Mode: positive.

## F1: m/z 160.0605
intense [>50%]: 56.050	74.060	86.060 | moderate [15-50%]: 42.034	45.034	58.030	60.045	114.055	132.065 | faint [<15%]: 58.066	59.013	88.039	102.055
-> Composition C6H10NO4+; not identified further. Likely class: Carboxylic acids and derivatives. Confidence 0.99. Eluted at 41.2 min.
Fragment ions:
  m/z 42.034 C2H4N+
  m/z 45.034 C2H5O+
  m/z 56.050 C3H6N+
  m/z 58.030 C2H4NO+
  m/z 59.013 C2H3O2+
  m/z 60.045 C2H6NO+
  m/z 74.060 C3H8NO+ (C3H2O3 lost)
  m/z 86.060 C4H8NO+ (C2H2O3 lost)
  m/z 88.039 C3H6NO2+ (C3H4O2 lost)
  m/z 102.055 C4H8NO2+ (C2H2O2 lost)
  m/z 114.055 C5H8NO2+ (CH2O2 lost)
  m/z 132.065 C5H10NO3+ (CO lost)

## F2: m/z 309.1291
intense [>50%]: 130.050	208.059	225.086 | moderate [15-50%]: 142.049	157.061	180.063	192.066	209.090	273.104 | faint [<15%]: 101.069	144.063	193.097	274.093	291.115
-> Likely formula C11H20N2O8 ([M+H]+, ion C11H21N2O8+). Likely class: Carboxylic acids and derivatives. Confidence 0.95. Eluted at 41.2 min.
Chance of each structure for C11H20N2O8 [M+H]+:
  NC(=O)CCC(NCC(=O)C(O)C(O)C(O)CO)C(=O)O (0.45)
  NC(=O)CCC(NC(C=O)C(O)C(O)C(O)CO)C(=O)O (in silico) (0.03)
  none of these (0.52)
Fragment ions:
  m/z 130.050 C5H8NO3+
  m/z 142.049 C6H8NO3+
  m/z 157.061 C6H9N2O3+
  m/z 192.066 C10H10NO3+
  m/z 193.097 C10H13N2O2+
  m/z 208.059 C10H10NO4+
  m/z 225.086 C10H13N2O4+ (CH8O4 lost)
  m/z 274.093 C11H16NO7+ (H2O + NH3 lost)

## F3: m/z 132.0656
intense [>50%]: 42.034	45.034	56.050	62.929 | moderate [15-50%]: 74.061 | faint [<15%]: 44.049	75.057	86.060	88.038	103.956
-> Composition C5H10NO3+; not identified further. Confidence 0.95. Eluted at 41.2 min.
Fragment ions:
  m/z 42.034 C2H4N+ (C3H6O3 lost)
  m/z 45.034 C2H5O+ (C3H5NO2 lost)
  m/z 56.050 C3H6N+ (C2H4O3 lost)
  m/z 74.061 C3H8NO+ (C2H2O2 lost)
  m/z 86.060 C4H8NO+ (CH2O2 lost)

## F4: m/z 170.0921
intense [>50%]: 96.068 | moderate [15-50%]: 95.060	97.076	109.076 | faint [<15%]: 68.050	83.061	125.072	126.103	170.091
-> Neutral formula C7H11N3O2 ([M+H]+); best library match 3-methylhistidine, SMILES Cn1cncc1CC(N)C(=O)O. Belongs to Organic acids and derivatives / Carboxylic acids and derivatives. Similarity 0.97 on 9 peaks. Eluted at 41.4 min.
Fragment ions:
  m/z 68.050 C4H6N+
  m/z 83.061 C4H7N2+ (C3H5NO2 lost)
  m/z 95.060 C5H7N2+ (C2H5NO2 lost)
  m/z 97.076 C5H9N2+ (C2H3NO2 lost)
  m/z 109.076 C6H9N2+ (CH3NO2 lost)
  m/z 126.103 C6H12N3+ (CO2 lost)
  m/z 170.091 C7H12N3O2+ (precursor)

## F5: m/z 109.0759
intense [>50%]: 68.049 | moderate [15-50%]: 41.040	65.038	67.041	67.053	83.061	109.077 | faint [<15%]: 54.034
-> Composition C6H9N2+; not identified further. Confidence 1.00. Eluted at 41.5 min.
Fragment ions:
  m/z 54.034 C3H4N+ (C3H5N lost)
  m/z 65.038 C5H5+ (CH4N2 lost)
  m/z 68.049 C4H6N+ (C2H3N lost)
  m/z 83.061 C4H7N2+ (C2H2 lost)
  m/z 109.077 C6H9N2+ (precursor)

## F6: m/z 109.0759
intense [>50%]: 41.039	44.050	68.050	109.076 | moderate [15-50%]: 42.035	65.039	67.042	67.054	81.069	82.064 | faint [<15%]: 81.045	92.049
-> Composition C6H9N2+; not identified further. Confidence 1.00. Eluted at 41.6 min.
Fragment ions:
  m/z 41.039 C3H5+ (C3H4N2 lost)
  m/z 44.050 C2H6N+ (C4H3N lost)
  m/z 65.039 C5H5+ (CH4N2 lost)
  m/z 67.054 C5H7+ (CH2N2 lost)
  m/z 68.050 C4H6N+ (C2H3N lost)
  m/z 81.045 C4H5N2+ (C2H4 lost)
  m/z 82.064 C5H8N+ (HCN lost)
  m/z 92.049 C6H6N+ (NH3 lost)
  m/z 109.076 C6H9N2+ (precursor)

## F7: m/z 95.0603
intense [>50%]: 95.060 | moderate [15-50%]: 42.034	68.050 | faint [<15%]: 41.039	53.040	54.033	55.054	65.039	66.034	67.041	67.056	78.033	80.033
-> Composition C5H7N2+; not identified further. Confidence 1.00. Eluted at 41.6 min.
Fragment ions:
  m/z 41.039 C3H5+ (C2H2N2 lost)
  m/z 42.034 C2H4N+ (C3H3N lost)
  m/z 54.033 C3H4N+ (C2H3N lost)
  m/z 55.054 C4H7+ (CN2 lost)
  m/z 66.034 C4H4N+ (CH3N lost)
  m/z 68.050 C4H6N+ (HCN lost)
  m/z 78.033 C5H4N+ (NH3 lost)
  m/z 95.060 C5H7N2+ (precursor)

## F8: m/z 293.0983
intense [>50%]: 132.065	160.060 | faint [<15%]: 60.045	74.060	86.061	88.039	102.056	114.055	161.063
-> Neutral formula C10H16N2O8 ([M+H]+); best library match EDTA, SMILES C(=O)(O)CN(CCN(CC(=O)O)CC(=O)O)CC(=O)O. Belongs to Organic acids and derivatives / Carboxylic acids and derivatives. Eluted at 41.7 min.
Fragment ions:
  m/z 60.045 C2H6NO+
  m/z 74.060 C3H8NO+
  m/z 86.061 C4H8NO+
  m/z 88.039 C3H6NO2+
  m/z 114.055 C5H8NO2+
  m/z 132.065 C5H10NO3+
  m/z 160.060 C6H10NO4+

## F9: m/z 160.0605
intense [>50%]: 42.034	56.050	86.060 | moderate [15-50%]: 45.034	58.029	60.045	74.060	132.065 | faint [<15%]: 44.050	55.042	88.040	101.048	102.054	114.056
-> Composition C6H10NO4+; not identified further. Likely class: Carboxylic acids and derivatives. Confidence 0.99. Eluted at 41.7 min.
Fragment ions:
  m/z 42.034 C2H4N+
  m/z 44.050 C2H6N+
  m/z 45.034 C2H5O+
  m/z 56.050 C3H6N+
  m/z 58.029 C2H4NO+
  m/z 60.045 C2H6NO+
  m/z 74.060 C3H8NO+ (C3H2O3 lost)
  m/z 86.060 C4H8NO+ (C2H2O3 lost)
  m/z 88.040 C3H6NO2+ (C3H4O2 lost)
  m/z 132.065 C5H10NO3+ (CO lost)

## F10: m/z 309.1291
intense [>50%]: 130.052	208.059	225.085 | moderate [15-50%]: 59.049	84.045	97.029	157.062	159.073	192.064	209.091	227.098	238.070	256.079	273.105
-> Likely formula C11H20N2O8 ([M+H]+, ion C11H21N2O8+). Likely class: Carboxylic acids and derivatives. Confidence 0.95. Eluted at 41.8 min.
Chance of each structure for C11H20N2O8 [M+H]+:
  NC(=O)CCC(NCC(=O)C(O)C(O)C(O)CO)C(=O)O (0.45)
  NC(=O)CCC(NC(C=O)C(O)C(O)C(O)CO)C(=O)O (in silico) (0.03)
  none of these (0.52)
Fragment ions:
  m/z 59.049 C3H7O+
  m/z 84.045 C4H6NO+
  m/z 97.029 C5H5O2+
  m/z 130.052 C8H6N2+•
  m/z 208.059 C10H10NO4+
  m/z 209.091 C10H13N2O3+
  m/z 238.070 C11H12NO5+ (H9NO3 lost)

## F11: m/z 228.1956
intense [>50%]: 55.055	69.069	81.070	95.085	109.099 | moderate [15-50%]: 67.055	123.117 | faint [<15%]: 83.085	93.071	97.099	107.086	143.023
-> Composition C13H26NO2+; not identified further. Confidence 1.00. Eluted at 41.8 min.
Fragment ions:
  m/z 55.055 C4H7+
  m/z 67.055 C5H7+
  m/z 69.069 C5H9+
  m/z 81.070 C6H9+
  m/z 83.085 C6H11+
  m/z 95.085 C7H11+
  m/z 107.086 C8H11+
  m/z 123.117 C9H15+

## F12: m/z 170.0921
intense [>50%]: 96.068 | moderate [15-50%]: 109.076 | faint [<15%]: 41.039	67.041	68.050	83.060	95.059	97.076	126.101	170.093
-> 3-methylhistidine, C7H11N3O2, [M+H]+, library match (level 2). SMILES Cn1cncc1CC(N)C(=O)O A positional isomer or stereoisomer could give the same spectrum. Belongs to Organic acids and derivatives > Carboxylic acids and derivatives. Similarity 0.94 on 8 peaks. Eluted at 41.9 min.
Fragment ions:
  m/z 68.050 C4H6N+
  m/z 83.060 C4H7N2+ (C3H5NO2 lost)
  m/z 95.059 C5H7N2+ (C2H5NO2 lost)
  m/z 97.076 C5H9N2+ (C2H3NO2 lost)
  m/z 109.076 C6H9N2+ (CH3NO2 lost)
  m/z 170.093 C7H12N3O2+ (precursor)

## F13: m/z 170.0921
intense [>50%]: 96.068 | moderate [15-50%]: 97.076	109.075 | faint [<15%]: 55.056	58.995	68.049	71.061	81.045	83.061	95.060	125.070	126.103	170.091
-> [M+H]+, C7H11N3O2, Cn1cncc1CC(N)C(=O)O, 3-methylhistidine [level 2]. Belongs to Organic acids and derivatives > Carboxylic acids and derivatives. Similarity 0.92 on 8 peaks. Eluted at 41.9 min.
Fragment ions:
  m/z 68.049 C4H6N+
  m/z 83.061 C4H7N2+ (C3H5NO2 lost)
  m/z 95.060 C5H7N2+ (C2H5NO2 lost)
  m/z 97.076 C5H9N2+ (C2H3NO2 lost)
  m/z 109.075 C6H9N2+ (CH3NO2 lost)
  m/z 125.070 C6H9N2O+ (CH3NO lost)
  m/z 126.103 C6H12N3+ (CO2 lost)
  m/z 170.091 C7H12N3O2+ (precursor)

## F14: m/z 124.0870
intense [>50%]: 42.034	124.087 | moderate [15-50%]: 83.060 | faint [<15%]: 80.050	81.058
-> Composition C6H10N3+; not identified further. Confidence 1.00. Eluted at 42.1 min.
Fragment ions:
  m/z 42.034 C2H4N+ (C4H6N2 lost)
  m/z 80.050 C5H6N+ (CH4N2 lost)
  m/z 83.060 C4H7N2+ (C2H3N lost)
  m/z 124.087 C6H10N3+ (precursor)

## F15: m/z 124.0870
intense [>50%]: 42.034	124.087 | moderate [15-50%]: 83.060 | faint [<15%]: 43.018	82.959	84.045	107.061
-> Composition C6H10N3+; not identified further. Confidence 1.00. Eluted at 42.1 min.
Fragment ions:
  m/z 42.034 C2H4N+ (C4H6N2 lost)
  m/z 83.060 C4H7N2+ (C2H3N lost)
  m/z 107.061 C6H7N2+ (NH3 lost)
  m/z 124.087 C6H10N3+ (precursor)

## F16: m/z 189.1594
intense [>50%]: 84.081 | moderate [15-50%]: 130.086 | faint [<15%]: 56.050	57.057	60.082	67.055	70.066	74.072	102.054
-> [M+H]+ of Nepsilon,nepsilon,nepsilon-trimethyllysine (C9H20N2O2); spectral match. C[N+](C)(C)CCCCC(N)C(=O)[O-]. Class: Carboxylic acids and derivatives. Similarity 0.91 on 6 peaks. Eluted at 42.1 min.
Fragment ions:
  m/z 56.050 C3H6N+
  m/z 84.081 C5H10N+
  m/z 130.086 C6H12NO2+ (C3H9N lost)

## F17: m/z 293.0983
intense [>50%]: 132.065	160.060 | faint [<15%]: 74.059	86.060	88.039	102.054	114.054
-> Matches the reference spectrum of EDTA. Formula C10H16N2O8, ion [M+H]+, structure OC(=O)CN(CCN(CC(=O)O)CC(=O)O)CC(=O)O. (Organic acids and derivatives > Carboxylic acids and derivatives). Eluted at 42.2 min.
Fragment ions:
  m/z 74.059 C3H8NO+
  m/z 86.060 C4H8NO+
  m/z 88.039 C3H6NO2+
  m/z 102.054 C4H8NO2+
  m/z 114.054 C5H8NO2+
  m/z 132.065 C5H10NO3+
  m/z 160.060 C6H10NO4+

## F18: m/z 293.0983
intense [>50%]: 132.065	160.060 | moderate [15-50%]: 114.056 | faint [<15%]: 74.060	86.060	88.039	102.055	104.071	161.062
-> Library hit: EDTA; C10H16N2O8; [M+H]+; O=C(O)CN(CCN(CC(=O)O)CC(=O)O)CC(=O)O. (Carboxylic acids and derivatives). Eluted at 42.2 min.
Fragment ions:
  m/z 74.060 C3H8NO+
  m/z 86.060 C4H8NO+
  m/z 88.039 C3H6NO2+
  m/z 102.055 C4H8NO2+
  m/z 104.071 C4H10NO2+
  m/z 114.056 C5H8NO2+
  m/z 132.065 C5H10NO3+
  m/z 160.060 C6H10NO4+

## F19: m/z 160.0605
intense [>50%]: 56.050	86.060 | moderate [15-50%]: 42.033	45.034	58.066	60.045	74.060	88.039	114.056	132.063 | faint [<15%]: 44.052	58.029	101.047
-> Composition C6H10NO4+; not identified further. Likely class: Carboxylic acids and derivatives. Confidence 0.99. Eluted at 42.3 min.
Fragment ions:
  m/z 42.033 C2H4N+
  m/z 45.034 C2H5O+
  m/z 56.050 C3H6N+
  m/z 58.029 C2H4NO+
  m/z 58.066 C3H8N+
  m/z 60.045 C2H6NO+
  m/z 74.060 C3H8NO+ (C3H2O3 lost)
  m/z 86.060 C4H8NO+ (C2H2O3 lost)
  m/z 88.039 C3H6NO2+ (C3H4O2 lost)

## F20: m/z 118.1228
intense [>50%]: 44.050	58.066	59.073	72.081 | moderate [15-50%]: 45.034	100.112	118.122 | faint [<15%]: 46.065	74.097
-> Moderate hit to N,N-Diethylethanolamine, CCN(CC)CCO; C6H15NO as [M+H]+. The formula is firmer than the structure. Class: Organic nitrogen compounds > Organonitrogen compounds. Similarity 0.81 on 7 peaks. Eluted at 42.3 min.
Fragment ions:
  m/z 44.050 C2H6N+ (C4H10O lost)
  m/z 45.034 C2H5O+ (C4H11N lost)
  m/z 46.065 C2H8N+ (C4H8O lost)
  m/z 58.066 C3H8N+ (C3H8O lost)
  m/z 72.081 C4H10N+ (C2H6O lost)
  m/z 74.097 C4H12N+ (C2H4O lost)
  m/z 100.112 C6H14N+ (H2O lost)
  m/z 118.122 C6H16NO+ (precursor)

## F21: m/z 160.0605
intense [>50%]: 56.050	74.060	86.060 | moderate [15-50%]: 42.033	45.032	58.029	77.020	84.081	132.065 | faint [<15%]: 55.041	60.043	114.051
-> Composition C6H10NO4+; not identified further. Likely class: Carboxylic acids and derivatives. Confidence 0.99. Eluted at 42.3 min.
Fragment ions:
  m/z 42.033 C2H4N+
  m/z 56.050 C3H6N+
  m/z 58.029 C2H4NO+
  m/z 60.043 C2H6NO+
  m/z 74.060 C3H8NO+ (C3H2O3 lost)
  m/z 86.060 C4H8NO+ (C2H2O3 lost)
  m/z 132.065 C5H10NO3+ (CO lost)

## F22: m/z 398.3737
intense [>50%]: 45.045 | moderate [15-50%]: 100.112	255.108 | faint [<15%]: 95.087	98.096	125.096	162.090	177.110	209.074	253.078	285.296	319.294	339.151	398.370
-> Unknown. Eluted at 42.3 min.

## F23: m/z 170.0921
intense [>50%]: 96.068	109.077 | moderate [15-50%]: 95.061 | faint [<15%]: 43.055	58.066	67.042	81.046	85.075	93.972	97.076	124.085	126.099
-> Level 3: C7H11N3O2 | [M+H]+ | 3-methylhistidine or isomer | Cn1cncc1CC(N)C(=O)O Alternative with the same formula: 1-Methyl-L-histidine (Cn1cnc(CC(N)C(=O)O)c1). Class: Organic acids and derivatives > Carboxylic acids and derivatives. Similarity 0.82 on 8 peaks. Eluted at 42.5 min.
Fragment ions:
  m/z 85.075 C4H9N2+ (C3H3NO2 lost)
  m/z 95.061 C5H7N2+ (C2H5NO2 lost)
  m/z 97.076 C5H9N2+ (C2H3NO2 lost)
  m/z 109.077 C6H9N2+ (CH3NO2 lost)

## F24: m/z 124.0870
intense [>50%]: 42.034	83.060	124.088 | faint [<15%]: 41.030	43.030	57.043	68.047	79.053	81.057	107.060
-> Composition C6H10N3+; not identified further. Confidence 1.00. Eluted at 42.6 min.
Fragment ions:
  m/z 42.034 C2H4N+ (C4H6N2 lost)
  m/z 83.060 C4H7N2+ (C2H3N lost)
  m/z 107.060 C6H7N2+ (NH3 lost)
  m/z 124.088 C6H10N3+ (precursor)

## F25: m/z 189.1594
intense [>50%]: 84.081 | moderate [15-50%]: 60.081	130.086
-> Neutral formula C9H20N2O2 ([M+H]+); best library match Nepsilon,nepsilon,nepsilon-trimethyllysine, SMILES C[N+](C)(C)CCCCC(N)C(=O)[O-]. Class: Organic acids and derivatives / Carboxylic acids and derivatives. Eluted at 42.7 min.
Fragment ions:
  m/z 60.081 C3H10N+ protonated trimethylamine
  m/z 84.081 C5H10N+
  m/z 130.086 C6H12NO2+ (C3H9N lost)

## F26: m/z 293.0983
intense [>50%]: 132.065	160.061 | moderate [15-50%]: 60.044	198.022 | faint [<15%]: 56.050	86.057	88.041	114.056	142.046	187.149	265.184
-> EDTA, C10H16N2O8, [M+H]+, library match (level 2). SMILES O=C(O)CN(CCN(CC(=O)O)CC(=O)O)CC(=O)O. Compound class: Organic acids and derivatives / Carboxylic acids and derivatives. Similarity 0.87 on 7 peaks. Eluted at 42.8 min.
Fragment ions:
  m/z 56.050 C3H6N+
  m/z 60.044 C2H6NO+
  m/z 132.065 C5H10NO3+
  m/z 160.061 C6H10NO4+

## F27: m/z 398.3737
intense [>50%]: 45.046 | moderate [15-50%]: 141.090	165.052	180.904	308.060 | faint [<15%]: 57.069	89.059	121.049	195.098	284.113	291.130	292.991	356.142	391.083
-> No confident match or formula. Eluted at 42.8 min.

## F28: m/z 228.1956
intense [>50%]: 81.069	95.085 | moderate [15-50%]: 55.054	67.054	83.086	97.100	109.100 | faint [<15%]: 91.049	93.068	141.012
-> Composition C13H26NO2+; not identified further. Confidence 1.00. Eluted at 42.8 min.
Fragment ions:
  m/z 55.054 C4H7+
  m/z 67.054 C5H7+
  m/z 81.069 C6H9+
  m/z 83.086 C6H11+
  m/z 95.085 C7H11+
  m/z 109.100 C8H13+

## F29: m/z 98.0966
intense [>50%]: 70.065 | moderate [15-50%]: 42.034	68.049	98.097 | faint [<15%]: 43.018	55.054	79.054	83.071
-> Composition C6H12N+; not identified further. Confidence 1.00. Eluted at 42.9 min.
Chance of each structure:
  1-methylpiperidin-3-ol, CN1CCCC(O)C1 as [M+H-H2O]+ (0.10)
  1-methyl-1-azoniabicyclo[3.1.0]hexane, C[N+]12CCCC1C2 as [M]+ (0.05)
  1-ethyl-3,4-dihydro-2H-pyrrol-1-ium, CC[N+]1=CCCC1 as [M]+ (0.03)
  none of these (0.82)
Fragment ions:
  m/z 42.034 C2H4N+ (C4H8 lost)
  m/z 55.054 C4H7+ (C2H5N lost)
  m/z 68.049 C4H6N+ (C2H6 lost)
  m/z 70.065 C4H8N+ (C2H4 lost)
  m/z 98.097 C6H12N+ (precursor)

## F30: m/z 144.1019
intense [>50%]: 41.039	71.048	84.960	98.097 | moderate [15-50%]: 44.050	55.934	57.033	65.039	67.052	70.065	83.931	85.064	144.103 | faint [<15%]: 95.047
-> Composition C7H14NO2+; not identified further. Confidence 0.99. Eluted at 42.9 min.
Fragment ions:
  m/z 41.039 C3H5+
  m/z 44.050 C2H6N+
  m/z 57.033 C3H5O+ (C4H9NO lost)
  m/z 65.039 C5H5+ (C2H9NO2 lost)
  m/z 70.065 C4H8N+ (C3H6O2 lost)
  m/z 85.064 C5H9O+ (C2H5NO lost)
  m/z 98.097 C6H12N+ (CH2O2 lost)
  m/z 144.103 C7H14NO2+ (precursor)

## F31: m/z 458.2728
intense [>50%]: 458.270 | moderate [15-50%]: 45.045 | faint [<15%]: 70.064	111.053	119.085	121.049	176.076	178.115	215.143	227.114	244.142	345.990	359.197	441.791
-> Likely formula C19H35N7O6 ([M+H]+, ion C19H36N7O6+). Likely class: Polypeptides. Confidence 0.92. Eluted at 43.0 min.
Chance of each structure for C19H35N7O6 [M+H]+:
  CC(C)C(NC(=O)C1CCCN1C(=O)C(CCCNC(=N)N)NC(=O)C(N)CO)C(=O)O (in silico) (0.16)
  none of these (0.84)
Fragment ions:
  m/z 119.085 C9H11+
  m/z 121.049 C4H9O4+
  m/z 227.114 C9H15N4O3+
  m/z 458.270 C19H36N7O6+ (precursor)

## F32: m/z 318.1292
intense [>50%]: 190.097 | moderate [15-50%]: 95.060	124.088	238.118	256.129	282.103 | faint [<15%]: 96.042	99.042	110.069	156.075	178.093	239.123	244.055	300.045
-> Likely formula C12H19N3O7 ([M+H]+, ion C12H20N3O7+). Likely class: Carboxylic acids and derivatives. Confidence 0.94. Eluted at 43.0 min.
Chance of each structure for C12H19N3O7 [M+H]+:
  <small>D</small>-Fructose-<small>L</small>-histidine, O=C(O)C(Cc1cnc[nH]1)NCC(=O)C(O)C(O)C(O)CO (0.19)
  N-(1-Deoxy-1-fructosyl)histidine, O=C(O)C(Cc1c[nH]cn1)NCC1(O)OC(CO)C(O)C1O (0.12)
  O=C(O)C(Cc1cnc[nH]1)NCC1(O)OCC(O)C(O)C1O (0.05)
  none of these (0.64)
Fragment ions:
  m/z 95.060 C5H7N2+
  m/z 190.097 C10H12N3O+
  m/z 238.118 C11H16N3O3+ (CH4O4 lost)
  m/z 244.055 C8H10N3O6+ (C4H10O lost)
  m/z 256.129 C11H18N3O4+ (CH2O3 lost)

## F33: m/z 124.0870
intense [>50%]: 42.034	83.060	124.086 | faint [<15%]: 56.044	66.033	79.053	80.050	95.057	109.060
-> Composition C6H10N3+; not identified further. Possibly formed in the source. Confidence 0.98. Eluted at 43.3 min.
Fragment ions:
  m/z 42.034 C2H4N+ (C4H6N2 lost)
  m/z 66.033 C4H4N+ (C2H6N2 lost)
  m/z 80.050 C5H6N+ (CH4N2 lost)
  m/z 83.060 C4H7N2+ (C2H3N lost)
  m/z 124.086 C6H10N3+ (precursor)

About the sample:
Source: Homo sapiens
MS platform: 6545 Q-TOF LC/MS
Dose: 10 uL injection
Title: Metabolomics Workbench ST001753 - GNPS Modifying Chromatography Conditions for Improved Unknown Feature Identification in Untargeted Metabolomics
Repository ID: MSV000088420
